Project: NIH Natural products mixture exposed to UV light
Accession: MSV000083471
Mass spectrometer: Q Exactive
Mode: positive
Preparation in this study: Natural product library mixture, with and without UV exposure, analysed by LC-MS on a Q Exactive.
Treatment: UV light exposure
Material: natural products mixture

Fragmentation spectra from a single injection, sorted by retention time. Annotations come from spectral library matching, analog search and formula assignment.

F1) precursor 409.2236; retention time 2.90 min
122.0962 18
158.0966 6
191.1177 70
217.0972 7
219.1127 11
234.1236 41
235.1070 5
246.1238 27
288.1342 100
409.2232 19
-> Likely formula C23H28N4O3 ([M+H]+, ion C23H29N4O3+).
Candidates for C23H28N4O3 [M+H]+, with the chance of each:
- Cc1ccc(NC(=O)CCNC(=O)N2CC3CC(C2)c2cccc(=O)n2C3)c(C)c1: 0.06
- Cc1ccc(C)c(NC(=O)CCNC(=O)N2CC3CC(C2)c2cccc(=O)n2C3)c1: 0.04
- none of these: 0.90
Assigned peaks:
- 409.2232 C23H29N4O3+ precursor
- 288.1342 C15H18N3O3+
- 246.1238 C13H16N3O2+
- 235.1070 C12H15N2O3+
- 234.1236 C12H16N3O2+
- 219.1127 C12H15N2O2+
- 217.0972 C12H13N2O2+
- 191.1177 C11H15N2O+
- 158.0966 C11H12N+
- 122.0962 C8H12N+

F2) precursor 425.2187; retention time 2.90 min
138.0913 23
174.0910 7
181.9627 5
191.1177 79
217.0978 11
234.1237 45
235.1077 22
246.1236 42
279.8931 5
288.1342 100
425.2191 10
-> C23H28N4O4, [M+H]+: CCOc1ccc(NC(=O)CCNC(=O)N2CC3CC(C2)c2cccc(=O)n2C3)cc1 or an isomer (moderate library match).
Assigned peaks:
- 425.2191 C23H29N4O4+ precursor
- 288.1342 C15H18N3O3+
- 246.1236 C13H16N3O2+
- 235.1077 C12H15N2O3+
- 234.1237 C12H16N3O2+
- 217.0978 C12H13N2O2+
- 191.1177 C11H15N2O+
- 174.0910 C11H12NO+
- 138.0913 C8H12NO+

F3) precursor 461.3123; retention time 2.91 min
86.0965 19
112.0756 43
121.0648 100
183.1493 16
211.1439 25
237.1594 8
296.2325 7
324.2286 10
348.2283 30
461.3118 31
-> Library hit: COc1ccc(CNC(=O)C(NC(=O)C2CCN(C(=O)C(N)CC(C)C)CC2)C(C)C)cc1; C25H40N4O4; [M+H]+. Stereochemistry is not determined. Belongs to Organic acids and derivatives > Carboxylic acids and derivatives.
Assigned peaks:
- 461.3118 C25H41N4O4+ precursor
- 348.2283 C19H30N3O3+
- 324.2286 C17H30N3O3+
- 296.2325 C16H30N3O2+
- 237.1594 C13H21N2O2+
- 211.1439 C11H19N2O2+
- 183.1493 C10H19N2O+
- 121.0648 C8H9O+
- 112.0756 C6H10NO+

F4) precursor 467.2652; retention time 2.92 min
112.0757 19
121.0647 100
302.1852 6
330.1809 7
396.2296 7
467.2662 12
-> COc1ccc(CNC(=O)C(C)NC(=O)C2CCN(C(=O)C(N)Cc3ccccc3)CC2)cc1 or a close isomer (C26H34N4O4, [M+H]+). Likely class: Carboxylic acids and derivatives.
Candidates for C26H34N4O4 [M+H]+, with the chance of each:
- COc1ccc(CNC(=O)C(C)NC(=O)C2CCN(C(=O)C(N)Cc3ccccc3)CC2)cc1: 0.42
- none of these: 0.58
Assigned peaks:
- 467.2662 C26H35N4O4+ precursor
- 330.1809 C18H24N3O3+
- 302.1852 C17H24N3O2+
- 121.0647 C8H9O+
- 112.0757 C6H10NO+

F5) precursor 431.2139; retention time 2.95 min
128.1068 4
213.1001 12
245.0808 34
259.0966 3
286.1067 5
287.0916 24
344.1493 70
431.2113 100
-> Unassigned.

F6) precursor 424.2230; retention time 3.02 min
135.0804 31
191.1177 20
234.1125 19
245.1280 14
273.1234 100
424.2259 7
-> Likely formula C24H29N3O4 ([M+H]+, ion C24H30N3O4+). Likely class: Lupin alkaloids.
Candidates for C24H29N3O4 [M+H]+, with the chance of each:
- COc1ccccc1CCNC(=O)CCC(=O)N1CC2CC(C1)c1cccc(=O)n1C2: 0.19
- COc1ccc(CCNC(=O)CCC(=O)N2CC3CC(C2)c2cccc(=O)n2C3)cc1: 0.08
- none of these: 0.73
Assigned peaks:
- 424.2259 C24H30N3O4+ precursor
- 273.1234 C15H17N2O3+
- 245.1280 C14H17N2O2+
- 234.1125 C13H16NO3+
- 191.1177 C11H15N2O+
- 135.0804 C9H11O+

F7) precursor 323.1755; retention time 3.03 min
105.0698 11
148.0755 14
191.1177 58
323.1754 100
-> O=C(CCc1ccccc1)N1CC2CC(C1)c1cccc(=O)n1C2 or a close isomer (C20H22N2O2, [M+H]+). Likely class: Lupin alkaloids.
Candidates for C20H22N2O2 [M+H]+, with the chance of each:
- O=C(CCc1ccccc1)N1CC2CC(C1)c1cccc(=O)n1C2: 0.41
- none of these: 0.59
Assigned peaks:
- 323.1754 C20H23N2O2+ precursor
- 191.1177 C11H15N2O+
- 148.0755 C9H10NO+
- 105.0698 C8H9+

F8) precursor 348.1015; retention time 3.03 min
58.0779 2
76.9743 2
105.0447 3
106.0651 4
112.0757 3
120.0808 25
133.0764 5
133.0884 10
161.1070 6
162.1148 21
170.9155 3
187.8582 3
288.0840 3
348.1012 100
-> Likely formula C16H17N3O4S ([M+H]+, ion C16H18N3O4S+). Likely class: Benzene and substituted derivatives.
Candidates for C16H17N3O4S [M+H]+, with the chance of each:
- O=[N+]([O-])c1ccc(S(=O)(=O)N2CCCCC2c2cccnc2)cc1 (in silico): 0.14
- O=[N+]([O-])c1ccccc1S(=O)(=O)N1CCCCC1c1cccnc1 (in silico): 0.06
- 3-[1-(3-nitrophenyl)sulfonylpiperidin-2-yl]pyridine, O=[N+]([O-])c1cccc(S(=O)(=O)N2CCCCC2c2cccnc2)c1: 0.05
- none of these: 0.75
Assigned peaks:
- 348.1012 C16H18N3O4S+ precursor
- 162.1148 C10H14N2+•
- 161.1070 C10H13N2+
- 133.0764 C8H9N2+
- 120.0808 C8H10N+
- 112.0757 C6H10NO+
- 106.0651 C7H8N+
- 105.0447 C6H5N2+

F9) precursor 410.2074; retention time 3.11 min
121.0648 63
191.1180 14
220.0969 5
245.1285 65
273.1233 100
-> COc1ccccc1CNC(=O)CCC(=O)N1CC2CC(C1)c1cccc(=O)n1C2 or a close isomer (C23H27N3O4, [M+H]+). Likely class: Lupin alkaloids.
Candidates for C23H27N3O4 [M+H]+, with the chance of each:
- COc1ccccc1CNC(=O)CCC(=O)N1CC2CC(C1)c1cccc(=O)n1C2: 0.34
- none of these: 0.66
Assigned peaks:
- 273.1233 C15H17N2O3+
- 245.1285 C14H17N2O2+
- 220.0969 C12H14NO3+
- 191.1180 C11H15N2O+
- 121.0648 C8H9O+

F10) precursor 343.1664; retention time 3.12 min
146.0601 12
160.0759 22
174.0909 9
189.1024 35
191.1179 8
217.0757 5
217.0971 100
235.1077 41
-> Unassigned.

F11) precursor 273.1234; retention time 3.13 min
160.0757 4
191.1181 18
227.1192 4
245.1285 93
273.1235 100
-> Ion formula C15H17N2O3+; adduct and structure open.
Assigned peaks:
- 273.1235 C15H17N2O3+ precursor
- 245.1285 C14H17N2O2+ (loss of CO)
- 191.1181 C11H15N2O+ (loss of C4H2O2)
- 160.0757 C10H10NO+

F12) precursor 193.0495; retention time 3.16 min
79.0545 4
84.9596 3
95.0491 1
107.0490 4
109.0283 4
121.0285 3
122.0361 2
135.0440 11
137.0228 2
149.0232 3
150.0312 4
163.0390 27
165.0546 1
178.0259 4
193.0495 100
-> Ion formula C10H9O4+; adduct and structure open.
Assigned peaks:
- 193.0495 C10H9O4+ precursor
- 178.0259 C9H6O4+•
- 165.0546 C9H9O3+ (loss of CO)
- 163.0390 C9H7O3+ (loss of CH2O)
- 150.0312 C8H6O3+•
- 149.0232 C8H5O3+ (loss of C2H4O)
- 137.0228 C7H5O3+ (loss of C3H4O)
- 135.0440 C8H7O2+ (loss of C2H2O2)
- 121.0285 C7H5O2+ (loss of C3H4O2)
- 109.0283 C6H5O2+ (loss of C4H4O2)
- 107.0490 C7H7O+ (loss of C3H2O3)
- 95.0491 C6H7O+ (loss of C4H2O3)
- 79.0545 C6H7+

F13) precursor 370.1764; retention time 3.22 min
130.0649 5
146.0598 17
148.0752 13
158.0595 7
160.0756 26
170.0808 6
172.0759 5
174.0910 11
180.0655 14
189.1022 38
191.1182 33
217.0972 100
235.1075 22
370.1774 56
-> [M+H]+ of C20H23N3O4; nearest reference O(C)c1ccc(NC(=O)N2CC3CC(C2)c2cccc(=O)n2C3)c(OC)c1, or a close isomer. Could also be COc1ccc(OC)c(NC(=O)N2CC3CC(C2)c2cccc(=O)n2C3)c1. (Lupin alkaloids).
Assigned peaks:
- 370.1774 C20H24N3O4+ precursor
- 235.1075 C12H15N2O3+
- 217.0972 C12H13N2O2+
- 191.1182 C11H15N2O+
- 189.1022 C11H13N2O+
- 180.0655 C9H10NO3+
- 174.0910 C11H12NO+
- 172.0759 C11H10NO+
- 160.0756 C10H10NO+
- 158.0595 C10H8NO+
- 148.0752 C9H10NO+
- 146.0598 C9H8NO+
- 130.0649 C9H8N+

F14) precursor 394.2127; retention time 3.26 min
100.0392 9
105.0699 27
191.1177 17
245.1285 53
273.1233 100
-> [M+H]+ of C23H27N3O3; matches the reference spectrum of CC(NC(=O)CCC(=O)N1CC2CC(C1)c1cccc(=O)n1C2)c1ccccc1. Alternative with the same formula: O=C(CCC(=O)N1CC2CC(C1)c1cccc(=O)n1C2)NCCc1ccccc1. Class: Alkaloids and derivatives / Lupin alkaloids.
Assigned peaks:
- 273.1233 C15H17N2O3+
- 245.1285 C14H17N2O2+
- 191.1177 C11H15N2O+
- 105.0699 C8H9+
- 100.0392 C4H6NO2+

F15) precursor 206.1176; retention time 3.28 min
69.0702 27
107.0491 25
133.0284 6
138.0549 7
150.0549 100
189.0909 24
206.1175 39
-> Ion formula C12H16NO2+; adduct and structure open.
Assigned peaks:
- 206.1175 C12H16NO2+ precursor
- 189.0909 C12H13O2+ (loss of NH3)
- 150.0549 C8H8NO2+ (loss of C4H8)
- 138.0549 C7H8NO2+ (loss of C5H8)
- 133.0284 C8H5O2+ (loss of C4H11N)
- 107.0491 C7H7O+ (loss of C5H9NO)
- 69.0702 C5H9+

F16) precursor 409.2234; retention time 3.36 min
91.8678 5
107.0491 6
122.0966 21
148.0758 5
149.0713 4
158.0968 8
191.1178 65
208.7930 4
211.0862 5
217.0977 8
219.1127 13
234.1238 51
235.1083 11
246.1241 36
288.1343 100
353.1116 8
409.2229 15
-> Likely formula C23H28N4O3 ([M+H]+, ion C23H29N4O3+). Likely class: Lupin alkaloids.
Candidates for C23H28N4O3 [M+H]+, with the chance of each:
- Cc1ccc(NC(=O)CCNC(=O)N2CC3CC(C2)c2cccc(=O)n2C3)c(C)c1: 0.06
- Cc1ccc(C)c(NC(=O)CCNC(=O)N2CC3CC(C2)c2cccc(=O)n2C3)c1: 0.04
- none of these: 0.90
Assigned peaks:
- 409.2229 C23H29N4O3+ precursor
- 288.1343 C15H18N3O3+
- 246.1241 C13H16N3O2+
- 235.1083 C12H15N2O3+
- 234.1238 C12H16N3O2+
- 219.1127 C12H15N2O2+
- 217.0977 C12H13N2O2+
- 211.0862 C13H11N2O+
- 191.1178 C11H15N2O+
- 158.0968 C11H12N+
- 149.0713 C8H9N2O+
- 148.0758 C9H10NO+
- 122.0966 C8H12N+
- 107.0491 C7H7O+

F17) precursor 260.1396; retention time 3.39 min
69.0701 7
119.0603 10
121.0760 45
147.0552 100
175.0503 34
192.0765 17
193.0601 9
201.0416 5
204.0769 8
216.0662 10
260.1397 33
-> Likely formula C14H17N3O2 ([M+H]+, ion C14H18N3O2+).
Assigned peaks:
- 260.1397 C14H18N3O2+ precursor
- 204.0769 C10H10N3O2+ (loss of C4H8)
- 192.0765 C9H10N3O2+ (loss of C5H8)
- 175.0503 C9H7N2O2+ (loss of C5H11N)
- 147.0552 C8H7N2O+
- 121.0760 C7H9N2+
- 119.0603 C7H7N2+
- 69.0701 C5H9+

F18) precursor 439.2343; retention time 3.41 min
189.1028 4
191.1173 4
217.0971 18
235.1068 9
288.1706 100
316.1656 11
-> C24H30N4O4, [M+H]+: COc1cccc(NC(=O)C(NC(=O)N2CC3CC(C2)c2cccc(=O)n2C3)C(C)C)c1 or an isomer (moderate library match). Ambiguous: COc1ccc(NC(=O)C(NC(=O)N2CC3CC(C2)c2cccc(=O)n2C3)C(C)C)cc1 fits too.
Assigned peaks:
- 316.1656 C17H22N3O3+
- 288.1706 C16H22N3O2+
- 235.1068 C12H15N2O3+
- 217.0971 C12H13N2O2+
- 191.1173 C11H15N2O+
- 189.1028 C11H13N2O+

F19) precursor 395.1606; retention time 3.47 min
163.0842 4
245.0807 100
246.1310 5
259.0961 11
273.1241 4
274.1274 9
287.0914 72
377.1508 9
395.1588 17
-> Likely formula C22H22N2O5 ([M+H]+, ion C22H23N2O5+). Likely class: Coumarins and derivatives.
Candidates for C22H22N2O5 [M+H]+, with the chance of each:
- COc1ccc(C(CC(=O)NCc2ccccn2)c2oc(C)cc(=O)c2O)cc1: 0.20
- none of these: 0.80
Assigned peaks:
- 395.1588 C22H23N2O5+ precursor
- 287.0914 C16H15O5+
- 273.1241 C15H17N2O3+
- 259.0961 C15H15O4+
- 245.0807 C14H13O4+

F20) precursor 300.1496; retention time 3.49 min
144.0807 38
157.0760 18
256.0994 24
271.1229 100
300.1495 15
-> [M+H]+ of C20H17N3. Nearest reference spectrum Komarovicine, c1cnc2c(C3NCCc4c3[nH]c3ccccc43)cccc2c1; the fit is partial, so an isomer is as likely.
Assigned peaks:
- 300.1495 C20H18N3+ precursor
- 271.1229 C19H15N2+ (loss of CH3N)
- 256.0994 C18H12N2+•
- 157.0760 C10H9N2+
- 144.0807 C10H10N+

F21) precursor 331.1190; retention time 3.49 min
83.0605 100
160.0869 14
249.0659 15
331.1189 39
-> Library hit: Auranthine; C19H14N4O2; [M+H]+; O=C1NC2CCc3nc4ccccc4c(=O)n3C2=Nc2ccccc21. Compound class: Organoheterocyclic compounds > Benzodiazepines.
Assigned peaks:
- 331.1189 C19H15N4O2+ precursor
- 249.0659 C15H9N2O2+ (loss of C4H6N2)
- 83.0605 C4H7N2+

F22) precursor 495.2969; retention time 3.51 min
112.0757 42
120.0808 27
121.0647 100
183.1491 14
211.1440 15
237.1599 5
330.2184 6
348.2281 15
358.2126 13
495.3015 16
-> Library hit: COc1ccc(CNC(=O)C(NC(=O)C2CCN(C(=O)C(N)Cc3ccccc3)CC2)C(C)C)cc1; C28H38N4O4; [M+H]+. Compound class: Carboxylic acids and derivatives.
Assigned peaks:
- 495.3015 C28H39N4O4+ precursor
- 358.2126 C20H28N3O3+ from *C(=O)C(NC(=O)C1CCN(C(=O)C(N)Cc2ccccc2)CC1)C(C)C
- 348.2281 C19H30N3O3+ from *N1CCC(C(=O)NC(C(=O)NCc2ccc(OC)cc2)C(C)C)CC1
- 330.2184 C19H28N3O2+ from *C(NC(=O)C1CCN(C(=O)C(N)Cc2ccccc2)CC1)C(C)C
- 237.1599 C13H21N2O2+ from *NC(C(=O)NCc1ccc(OC)cc1)C(C)C
- 211.1440 C11H19N2O2+
- 183.1491 C10H19N2O+
- 121.0647 C8H9O+ methoxybenzyl
- 120.0808 C8H10N+ phenylalanine immonium
- 112.0757 C6H10NO+
